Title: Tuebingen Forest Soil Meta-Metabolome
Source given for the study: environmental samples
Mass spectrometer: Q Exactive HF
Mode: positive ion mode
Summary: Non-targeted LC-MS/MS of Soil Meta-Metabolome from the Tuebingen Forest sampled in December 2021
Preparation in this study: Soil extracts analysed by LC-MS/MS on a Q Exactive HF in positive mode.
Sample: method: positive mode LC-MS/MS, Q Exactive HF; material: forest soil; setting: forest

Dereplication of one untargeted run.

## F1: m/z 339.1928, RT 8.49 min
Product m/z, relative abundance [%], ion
321.182, 100, C20H26NaO2+ (loss of H2O)
339.194, 29, C20H28NaO3+ (precursor)
322.186, 28, 
74.097, 14, 
137.060, 8, C8H9O2+
81.071, 8, C6H9+
283.204, 7, 
95.086, 7, C7H11+
121.101, 5, 
107.086, 4, 
131.085, 4, 
67.055, 4, 
323.188, 3, 
159.117, 3, 
109.102, 3, 
55.055, 3, 
133.101, 3, 
69.070, 3, 
145.101, 3, 
119.086, 3, 
135.117, 3, 
57.070, 3, 
157.101, 3, 
93.070, 3, 
171.117, 3, 
185.132, 3, 
83.086, 2, 
255.207, 2, 
173.133, 2, 
105.070, 2, 
ID: Ion C20H28NaO3+, likely [M+Na]+ of C20H28O3; structure open. Confidence 0.98.
Structure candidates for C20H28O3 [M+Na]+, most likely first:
- CC(C)(O)c1ccc2c(c1)CCC1C(C)(C(=O)O)CCCC21C: 0.18
- CC1CCC2CC3=C(C(=O)O)C(C=O)CC31C2(C)C1CCCC1: 0.06
- CC(C)c1ccc2c(c1)C(O)CC1C(C)(C(=O)O)CCCC21C: 0.04
- none of these: 0.72

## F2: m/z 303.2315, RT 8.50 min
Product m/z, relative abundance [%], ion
303.231, 100, C20H31O2+ (precursor)
285.221, 93, C20H29O+ (loss of H2O)
161.096, 52, C11H13O+ (loss of C9H18O)
109.101, 28, C8H13+ (loss of C12H18O2)
286.224, 25, 
121.101, 17, 
137.096, 15, C9H13O+ (loss of C11H18O)
107.086, 14, C8H11+ (loss of C12H20O2)
95.086, 14, C7H11+
133.101, 13, 
197.132, 13, 
81.070, 11, C6H9+
123.117, 11, C9H15+ (loss of C11H16O2)
119.086, 10, C9H11+ (loss of C11H20O2)
93.070, 10, C7H9+
267.210, 10, C20H27+ (loss of 2 H2O)
159.117, 8, 
69.070, 8, C5H9+
147.116, 8, 
135.117, 7, 
145.101, 7, 
105.070, 7, C8H9+ (loss of C12H22O2)
123.081, 7, C8H11O+ (loss of C12H20O)
257.189, 7, 
149.133, 6, C11H17+ (loss of C9H14O2)
162.100, 6, 
120.056, 6, 
131.086, 6, 
149.096, 6, C10H13O+ (loss of C10H18O)
143.085, 6, C11H11+ (loss of C9H20O2)
147.080, 5, C10H11O+ (loss of C10H20O)
161.131, 5, 
67.055, 5, C5H7+
171.116, 5, 
97.101, 5, C7H13+
177.054, 5, 
ID: Ion formula C20H31O2+; adduct and structure open. Confidence 1.00.

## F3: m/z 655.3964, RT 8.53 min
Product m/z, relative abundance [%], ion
321.182, 100, C20H26NaO2+
74.097, 91, 
339.193, 61, C20H28NaO3+
322.186, 25, 
340.196, 20, 
107.086, 19, C8H11+
355.213, 17, 
109.101, 16, C8H13+
57.070, 15, C4H9+
95.086, 13, C7H11+
220.805, 13, 
173.132, 13, 
133.101, 12, 
147.044, 12, C9H7O2+
187.112, 12, C13H15O+
147.116, 11, 
147.080, 10, C10H11O+
105.070, 10, C8H9+
137.059, 10, C8H9O2+
81.070, 10, C6H9+
143.085, 10, C11H11+
121.101, 10, 
131.086, 10, 
299.199, 10, C18H28NaO2+
159.116, 9, 
93.070, 9, C7H9+
149.096, 9, C10H13O+
253.195, 8, C19H25+
197.132, 8, C15H17+
220.827, 8, 
283.169, 8, C19H23O2+
289.178, 8, C16H26NaO3+
161.095, 7, C11H13O+
313.179, 7, 
171.117, 7, 
119.086, 7, C9H11+
ID: Ion formula C40H56NaO6+; adduct and structure open. Another ion of the same compound would help confirm this. Confidence 0.96.

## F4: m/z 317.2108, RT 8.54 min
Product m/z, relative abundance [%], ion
317.211, 100, C20H29O3+ (precursor)
149.096, 66, C10H13O+ (loss of C10H16O2)
271.205, 15, C19H27O+ (loss of CH2O2)
163.112, 14, C11H15O+ (loss of C9H14O2)
107.049, 10, C7H7O+
215.143, 9, C15H19O+ (loss of C5H10O2)
150.099, 8, 
253.195, 7, C19H25+ (loss of CH2O2 + H2O)
189.127, 7, C13H17O+ (loss of C7H12O2)
107.086, 6, C8H11+
147.080, 6, C10H11O+ (loss of C10H18O2)
197.132, 5, C15H17+ (loss of C5H12O3)
109.101, 5, C8H13+
93.070, 5, C7H9+
135.117, 5, 
147.117, 4, 
229.158, 4, C16H21O+ (loss of C4H8O2)
159.117, 4, 
211.148, 3, C16H19+ (loss of C4H10O3)
95.086, 3, C7H11+
272.209, 3, 
81.070, 3, C6H9+
121.101, 3, 
161.132, 3, C12H17+ (loss of C8H12O3)
123.117, 3, 
133.101, 3, 
145.101, 2, 
173.132, 2, 
261.149, 2, 
243.210, 2, 
133.064, 2, 
299.199, 2, 
121.065, 2, 
105.070, 2, 
119.086, 2, 
254.198, 2, 
ID: Ion formula C20H29O3+; adduct and structure open. Likely class: Prenol lipids. Confidence 1.00.

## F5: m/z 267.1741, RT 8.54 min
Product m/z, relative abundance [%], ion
155.085, 100, C12H11+ (loss of C7H12O)
225.127, 100, C16H17O+ (loss of C3H6)
197.132, 45, C15H17+ (loss of C4H6O)
207.117, 43, C16H15+ (loss of C3H8O)
267.173, 30, C19H23O+ (precursor)
183.117, 24, C14H15+ (loss of C5H8O)
181.101, 22, C14H13+ (loss of C5H10O)
226.131, 19, 
95.086, 16, C7H11+ (loss of C12H12O)
192.094, 15, C15H12+•
156.089, 14, 
81.070, 14, C6H9+ (loss of C13H14O)
211.111, 14, C15H15O+ (loss of C4H8)
227.143, 13, C16H19O+ (loss of C3H4)
209.133, 13, C16H17+ (loss of C3H6O)
109.101, 11, C8H13+ (loss of C11H10O)
208.119, 11, 
74.097, 11, 
167.085, 11, C13H11+ (loss of C6H12O)
169.101, 11, C13H13+ (loss of C6H10O)
69.070, 10, C5H9+ (loss of C14H14O)
171.116, 10, 
213.127, 10, C15H17O+ (loss of C4H6)
199.111, 8, C14H15O+ (loss of C5H8)
187.111, 8, C13H15O+ (loss of C6H8)
198.135, 8, 
143.085, 8, C11H11+ (loss of C8H12O)
225.163, 8, C17H21+ (loss of C2H2O)
171.080, 7, C12H11O+ (loss of C7H12)
211.148, 7, C16H19+ (loss of C3H4O)
185.132, 7, C14H17+ (loss of C5H6O)
107.085, 7, C8H11+ (loss of C11H12O)
157.101, 7, C12H13+ (loss of C7H10O)
88.076, 7, 
83.086, 7, C6H11+ (loss of C13H12O)
147.080, 7, C10H11O+ (loss of C9H12)
ID: Ion formula C19H23O+; adduct and structure open. Confidence 1.00.

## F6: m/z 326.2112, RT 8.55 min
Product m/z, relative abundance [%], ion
197.132, 100, C15H17+ (loss of C6H11NO2)
266.190, 85, C19H24N+ (loss of C2H4O2)
207.117, 51, C16H15+ (loss of C5H13NO2)
249.164, 34, C19H21+ (loss of C2H7NO2)
198.136, 18, 
284.201, 17, C19H26NO+ (loss of C2H2O)
267.197, 16, 
225.127, 14, C16H17O+ (loss of C5H11NO)
269.226, 10, 
308.199, 10, 
208.120, 10, 
60.045, 9, C2H6NO+
74.097, 8, C4H12N+
250.166, 8, 
192.094, 7, 
187.112, 7, C13H15O+ (loss of C8H13NO)
123.117, 7, C9H15+
142.086, 6, C7H12NO2+ (loss of C14H16)
107.086, 6, C8H11+
133.101, 6, 
326.211, 5, C21H28NO2+ (precursor)
95.086, 5, C7H11+
269.189, 5, 
201.090, 5, 
155.085, 5, C12H11+ (loss of C9H17NO2)
185.096, 5, C13H13O+ (loss of C8H15NO)
109.101, 5, C8H13+
206.110, 5, 
81.070, 5, C6H9+
145.101, 4, 
131.086, 4, 
69.071, 4, C5H9+
159.080, 4, C11H11O+ (loss of C10H17NO)
199.148, 4, C15H19+ (loss of C6H9NO2)
137.060, 4, C8H9O2+ (loss of C13H19N)
251.177, 4, 
ID: Ion C21H28NO2+, likely [M+H]+ of C21H27NO2; structure open. Confidence 0.83.

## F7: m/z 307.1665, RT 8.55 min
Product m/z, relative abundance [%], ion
307.166, 100, C19H24NaO2+ (precursor)
207.116, 50, C16H15+ (loss of C3H9NaO2)
249.163, 47, C19H21+ (loss of H3NaO2)
266.190, 47, 
218.778, 21, 
195.117, 17, C15H15+ (loss of C4H9NaO2)
95.086, 17, C7H11+
81.070, 12, C6H9+
208.120, 11, 
121.101, 10, 
69.071, 10, C5H9+
206.109, 10, C16H14+•
109.102, 9, C8H13+ (loss of C11H11NaO2)
107.086, 9, C8H11+
60.045, 9, 
133.101, 9, 
161.132, 8, C12H17+ (loss of C7H7NaO2)
250.166, 8, 
74.097, 8, 
177.164, 7, C13H21+ (loss of C6H3NaO2)
105.070, 7, C8H9+
192.094, 7, 
57.070, 7, C4H9+
215.143, 7, C15H19O+ (loss of C4H5NaO)
209.132, 7, C16H17+ (loss of C3H7NaO2)
93.070, 7, C7H9+
267.194, 6, 
251.178, 6, 
119.086, 6, C9H11+ (loss of C10H13NaO2)
71.050, 6, C4H7O+
147.117, 6, 
123.118, 6, C9H15+ (loss of C10H9NaO2)
83.086, 6, C6H11+
131.086, 5, 
159.116, 5, 
197.134, 5, 
ID: Ion formula C19H24NaO2+; adduct and structure open. Another ion of the same compound would help confirm this. Confidence 0.92.

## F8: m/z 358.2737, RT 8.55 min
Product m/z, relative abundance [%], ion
74.097, 100, C4H12N+
255.210, 71, C19H27+ (loss of C4H9NO2)
301.216, 25, C20H29O2+ (loss of C3H7N)
147.117, 24, 
60.045, 23, C2H6NO+
109.101, 15, C8H13+
199.148, 14, C15H19+ (loss of C8H17NO2)
256.214, 14, 
121.101, 13, 
133.101, 12, 
57.071, 11, C4H9+
159.117, 11, 
135.117, 10, 
95.086, 9, C7H11+
173.132, 9, 
145.101, 8, 
161.132, 7, C12H17+ (loss of C11H19NO2)
107.086, 7, C8H11+
81.070, 6, C6H9+
283.206, 6, C20H27O+ (loss of C3H9NO)
105.070, 5, C8H9+
193.122, 5, C12H17O2+ (loss of C11H19N)
123.117, 5, C9H15+
185.133, 5, C14H17+ (loss of C9H19NO2)
302.220, 5, 
75.100, 5, 
179.107, 5, C11H15O2+ (loss of C12H21N)
139.111, 4, C9H15O+
205.122, 4, C13H17O2+ (loss of C10H19N)
217.148, 4, 
119.086, 4, 
167.107, 4, 
93.070, 4, 
131.085, 3, 
213.163, 3, 
67.055, 3, 
ID: Ion formula C23H36NO2+; adduct and structure open. Confidence 0.94.

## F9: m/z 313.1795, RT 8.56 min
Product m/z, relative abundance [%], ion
185.096, 100, C13H13O+ (loss of C7H12O2)
313.179, 19, C20H25O3+ (precursor)
211.112, 17, C15H15O+ (loss of C5H10O2)
186.099, 15, 
197.096, 13, C14H13O+ (loss of C6H12O2)
267.174, 8, C19H23O+ (loss of CH2O2)
145.065, 6, C10H9O+ (loss of C10H16O2)
149.096, 4, 
171.117, 4, 
171.080, 4, C12H11O+ (loss of C8H14O2)
169.101, 3, 
187.114, 3, 
212.115, 3, 
249.164, 3, C19H21+ (loss of CH2O2 + H2O)
107.086, 3, C8H11+
143.086, 2, 
269.189, 2, 
129.070, 2, C10H9+ (loss of C10H16O3)
ID: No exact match. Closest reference: 1,4a-dimethyl-9-oxo-7-propan-2-yl-3,4,10,10a-tetrahydro-2H-phenanthrene-1-carboxylic acid, CC(C)c1ccc2c(c1)C(=O)CC1C(C)(C(=O)O)CCCC21C ([M+H]+ 315.1955), shifted by -2.0157 (-H2). Formula C20H24O3, [M+H]+. Probably two fewer hydrogens (one more ring or double bond); the site is not known. The link is tentative.

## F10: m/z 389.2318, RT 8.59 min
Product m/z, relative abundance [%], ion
161.096, 100, C11H13O+
74.097, 100, 
175.112, 93, C12H15O+
271.205, 32, C19H27O+ (loss of C4H6O4)
69.070, 26, C5H9+
95.086, 25, C7H11+
123.117, 23, C9H15+
81.071, 22, C6H9+
333.206, 21, C20H29O4+ (loss of C3H4O)
133.101, 19, 
109.102, 19, C8H13+
131.086, 18, 
119.086, 18, C9H11+
189.127, 17, C13H17O+
107.086, 17, C8H11+
57.071, 17, C4H9+
149.096, 16, C10H13O+
163.112, 16, C11H15O+
93.070, 15, C7H9+
231.138, 15, C15H19O2+ (loss of C8H14O3)
149.023, 15, C8H5O3+
135.117, 15, 
147.117, 14, 
121.101, 14, 
287.201, 14, C19H27O2+ (loss of C4H6O3)
176.116, 14, 
162.100, 13, 
111.117, 12, C8H15+
157.101, 12, C12H13+
161.132, 11, C12H17+
105.070, 11, C8H9+
145.101, 11, 
123.080, 11, C8H11O+
83.086, 10, C6H11+
187.111, 10, C13H15O+
159.116, 10, 
ID: Ion C23H33O5+, likely [M+H]+ of C23H32O5; structure open. Confidence 0.95.

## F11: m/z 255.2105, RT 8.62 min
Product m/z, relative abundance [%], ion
255.210, 100, C19H27+ (precursor)
199.148, 36, C15H19+ (loss of C4H8)
159.117, 34, 
173.132, 31, 
185.132, 31, C14H17+ (loss of C5H10)
145.101, 19, 
95.086, 19, C7H11+ (loss of C12H16)
109.101, 19, C8H13+ (loss of C11H14)
171.117, 18, 
81.070, 16, C6H9+ (loss of C13H18)
131.086, 16, 
143.085, 15, C11H11+ (loss of C8H16)
147.117, 15, 
133.101, 14, 
157.101, 14, C12H13+ (loss of C7H14)
213.164, 11, C16H21+ (loss of C3H6)
105.070, 10, C8H9+ (loss of C11H18)
119.086, 9, C9H11+ (loss of C10H16)
107.086, 9, C8H11+ (loss of C11H16)
93.070, 9, C7H9+ (loss of C12H18)
69.070, 9, C5H9+ (loss of C14H18)
117.070, 8, C9H9+ (loss of C10H18)
161.133, 8, C12H17+ (loss of C7H10)
67.055, 7, C5H7+ (loss of C14H20)
121.101, 7, 
200.152, 7, 
123.117, 6, C9H15+ (loss of C10H12)
187.148, 6, C14H19+ (loss of C5H8)
55.055, 6, C4H7+
186.137, 6, 
160.121, 5, 
129.070, 5, C10H9+ (loss of C9H18)
97.102, 5, C7H13+ (loss of C12H14)
174.136, 5, 
83.086, 5, C6H11+ (loss of C13H16)
211.147, 4, 
ID: Ion formula C19H27+; adduct and structure open. Confidence 1.00.

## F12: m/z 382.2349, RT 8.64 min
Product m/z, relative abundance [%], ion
382.235, 100, C22H33NNaO3+ (precursor)
82.027, 39, C2H5NNaO+
74.097, 15, C4H12N+
323.199, 6, C20H28NaO2+ (loss of C2H5NO)
147.117, 6, 
217.853, 5, 
119.086, 5, C9H11+
107.086, 4, C8H11+
135.117, 4, 
161.133, 4, C12H17+
81.070, 4, C6H9+
93.070, 4, C7H9+
109.102, 4, C8H13+
95.086, 3, C7H11+
121.101, 3, 
105.070, 3, C8H9+
133.101, 3, 
159.116, 3, 
57.071, 2, C4H9+
275.125, 2, 
69.070, 2, C5H9+
157.101, 2, C12H13+
324.202, 2, 
171.117, 2, 
213.164, 2, C16H21+ (loss of C6H12NNaO3)
173.133, 2, 
67.055, 1, 
123.116, 1, 
149.133, 1, 
131.086, 1, 
143.086, 1, 
199.149, 1, 
145.100, 1, 
79.055, 1, 
83.086, 1, 
303.322, 1, 
ID: Ion C22H33NNaO3+, likely [M+Na]+ of C22H33NO3; structure open. Likely class: Prenol lipids. Another ion of the same compound would help confirm this. Confidence 0.91.

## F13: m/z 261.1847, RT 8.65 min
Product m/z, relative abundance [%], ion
123.044, 100, C7H7O2+ (loss of C10H18)
123.117, 77, C9H15+ (loss of C8H10O2)
261.185, 40, C17H25O2+ (precursor)
81.070, 13, C6H9+ (loss of C11H16O2)
95.086, 13, C7H11+ (loss of C10H14O2)
203.179, 10, C15H23+ (loss of C2H2O2)
119.086, 9, C9H11+ (loss of C8H14O2)
69.070, 9, C5H9+ (loss of C12H16O2)
133.101, 8, 
147.117, 8, 
124.047, 8, 
124.120, 7, 
107.085, 7, C8H11+ (loss of C9H14O2)
105.070, 7, C8H9+ (loss of C9H16O2)
121.101, 7, 
109.101, 7, C8H13+ (loss of C9H12O2)
67.055, 6, C5H7+ (loss of C12H18O2)
93.070, 6, C7H9+ (loss of C10H16O2)
159.116, 5, 
161.132, 5, C12H17+ (loss of C5H8O2)
173.131, 5, 
215.142, 5, 
145.101, 4, 
217.157, 4, 
57.070, 4, C4H9+
135.116, 4, 
95.049, 4, 
137.059, 3, 
157.100, 3, 
187.147, 3, 
123.080, 3, 
217.122, 3, 
159.080, 3, 
55.055, 3, 
149.096, 3, 
109.065, 3, 
ID: Ion formula C17H25O2+; adduct and structure open. Confidence 1.00.

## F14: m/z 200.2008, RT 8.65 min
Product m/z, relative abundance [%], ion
200.201, 100, C12H26NO+ (precursor)
88.076, 21, C4H10NO+ (loss of C8H16)
102.092, 13, C5H12NO+ (loss of C7H14)
57.071, 11, C4H9+ (loss of C8H17NO)
74.061, 5, C3H8NO+ (loss of C9H18)
71.086, 5, C5H11+ (loss of C7H15NO)
116.107, 4, C6H14NO+ (loss of C6H12)
159.117, 4, 
119.086, 3, 
128.951, 3, 
145.101, 3, 
69.070, 3, C5H9+ (loss of C7H17NO)
105.070, 3, 
146.961, 3, 
95.086, 2, C7H11+ (loss of C5H15NO)
57.034, 2, C3H5O+ (loss of C9H21N)
81.070, 2, C6H9+ (loss of C6H17NO)
143.085, 2, 
185.132, 2, 
147.117, 2, 
157.101, 2, 
107.086, 2, C8H11+ (loss of C4H15NO)
100.076, 2, C5H10NO+ (loss of C7H16)
159.081, 2, 
55.055, 2, C4H7+ (loss of C8H19NO)
74.097, 2, C4H12N+ (loss of C8H14O)
109.065, 2, 
121.101, 2, 
161.096, 1, 
133.101, 1, 
83.086, 1, C6H11+ (loss of C6H15NO)
55.935, 1, 
131.086, 1, 
131.974, 1, 
135.945, 1, 
109.101, 1, C8H13+ (loss of C4H13NO)
ID: Ion C12H26NO+, likely [M+H]+ of C12H25NO; structure open. Likely class: Fatty Acyls. Confidence 0.93.
Structure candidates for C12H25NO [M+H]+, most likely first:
- Dodecanamide, CCCCCCCCCCCC(N)=O: 0.38
- N,N-Dimethyldecanamide, CCCCCCCCCC(=O)N(C)C: 0.06
- none of these: 0.56

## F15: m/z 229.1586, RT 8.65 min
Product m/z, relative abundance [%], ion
229.158, 100, C16H21O+ (precursor)
97.065, 14, C6H9O+ (loss of C10H12)
185.133, 14, C14H17+ (loss of C2H4O)
147.080, 13, C10H11O+ (loss of C6H10)
173.096, 7, C12H13O+ (loss of C4H8)
211.148, 6, C16H19+ (loss of H2O)
171.117, 6, 
145.101, 5, 
147.116, 5, 
133.101, 5, 
159.080, 4, C11H11O+ (loss of C5H10)
131.086, 4, 
169.101, 4, C13H13+ (loss of C3H8O)
155.085, 4, C12H11+ (loss of C4H10O)
217.064, 4, 
83.049, 4, C5H7O+ (loss of C11H14)
95.086, 4, C7H11+ (loss of C9H10O)
119.086, 4, C9H11+ (loss of C7H10O)
159.117, 3, 
183.117, 3, C14H15+ (loss of C2H6O)
105.070, 3, C8H9+ (loss of C8H12O)
143.086, 3, C11H11+ (loss of C5H10O)
81.070, 3, C6H9+ (loss of C10H12O)
187.149, 3, C14H19+ (loss of C2H2O)
133.064, 2, C9H9O+ (loss of C7H12)
157.101, 2, C12H13+ (loss of C4H8O)
173.132, 2, 
107.049, 2, C7H7O+ (loss of C9H14)
109.101, 2, C8H13+ (loss of C8H8O)
174.127, 2, 
69.070, 2, C5H9+ (loss of C11H12O)
186.136, 2, 
141.070, 2, C11H9+ (loss of C5H12O)
148.084, 2, 
217.038, 1, 
93.070, 1, C7H9+ (loss of C9H12O)
ID: Ion formula C16H21O+; adduct and structure open. Confidence 0.99.

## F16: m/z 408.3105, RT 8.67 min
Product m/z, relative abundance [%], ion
74.097, 100, 
69.070, 28, C5H9+
81.070, 12, C6H9+
95.086, 11, C7H11+
57.071, 10, C4H9+
109.101, 7, C8H13+
83.086, 7, C6H11+
107.086, 6, C8H11+
67.055, 6, C5H7+
93.070, 4, C7H9+
55.055, 4, 
121.101, 4, 
75.100, 4, 
123.117, 3, 
133.101, 3, 
79.055, 3, 
135.117, 3, 
271.115, 3, 
357.205, 2, 
97.102, 2, 
119.085, 2, 
111.117, 2, 
ID: Ion formula C24H42NO4+; adduct and structure open. Confidence 1.00.

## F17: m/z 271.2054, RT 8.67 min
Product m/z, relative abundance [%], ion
147.117, 100, 
199.148, 49, C15H19+ (loss of C4H8O)
253.195, 48, C19H25+ (loss of H2O)
173.132, 44, 
159.117, 40, 
211.148, 32, C16H19+ (loss of C3H8O)
95.086, 26, C7H11+ (loss of C12H16O)
155.085, 23, C12H11+ (loss of C7H16O)
185.132, 22, C14H17+ (loss of C5H10O)
145.101, 22, 
171.117, 22, 
271.205, 22, C19H27O+ (precursor)
197.132, 20, C15H17+ (loss of C4H10O)
131.085, 18, 
109.101, 17, C8H13+ (loss of C11H14O)
107.086, 17, C8H11+ (loss of C11H16O)
81.070, 16, C6H9+ (loss of C13H18O)
183.117, 16, C14H15+ (loss of C5H12O)
133.101, 16, 
169.101, 16, C13H13+ (loss of C6H14O)
143.085, 16, C11H11+ (loss of C8H16O)
157.101, 15, C12H13+ (loss of C7H14O)
119.086, 14, C9H11+ (loss of C10H16O)
148.120, 13, 
254.198, 12, 
105.070, 11, C8H9+ (loss of C11H18O)
117.070, 11, C9H9+ (loss of C10H18O)
69.070, 10, C5H9+
200.151, 10, 
137.096, 10, C9H13O+ (loss of C10H14)
55.055, 9, C4H7+
93.070, 9, C7H9+ (loss of C12H18O)
141.069, 8, C11H9+ (loss of C8H18O)
121.101, 8, 
243.211, 8, C18H27+ (loss of CO)
83.086, 7, C6H11+ (loss of C13H16O)
ID: Ion formula C19H27O+; adduct and structure open. Confidence 1.00.

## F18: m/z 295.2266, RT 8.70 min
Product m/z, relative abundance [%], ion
295.226, 100, C18H31O3+ (precursor)
277.216, 100, C18H29O2+ (loss of H2O)
71.086, 72, C5H11+
151.112, 63, C10H15O+ (loss of C8H16O2)
67.055, 62, C5H7+
93.070, 55, C7H9+
81.070, 54, C6H9+
99.081, 51, C6H11O+ (loss of C12H20O2)
95.086, 49, C7H11+
69.070, 43, C5H9+
79.055, 38, C6H7+
109.101, 34, C8H13+ (loss of C10H18O3)
121.101, 32, 
107.086, 31, C8H11+ (loss of C10H20O3)
95.050, 31, C6H7O+
55.055, 30, C4H7+
137.096, 27, C9H13O+ (loss of C9H18O2)
133.101, 22, 
251.179, 21, 
145.101, 20, 
278.219, 19, 
81.034, 19, C5H5O+
91.055, 19, C7H7+
83.086, 18, C6H11+
135.117, 18, 
119.086, 18, C9H11+ (loss of C9H20O3)
83.050, 17, C5H7O+
225.091, 16, 
105.070, 14, C8H9+ (loss of C10H22O3)
179.143, 14, C12H19O+ (loss of C6H12O2)
221.153, 14, C14H21O2+ (loss of C4H10O)
195.117, 13, 
97.101, 12, C7H13+ (loss of C11H18O3)
97.065, 12, C6H9O+ (loss of C12H22O2)
139.111, 12, C9H15O+ (loss of C9H16O2)
209.132, 12, 
ID: Ion formula C18H31O3+; adduct and structure open. Confidence 1.00.
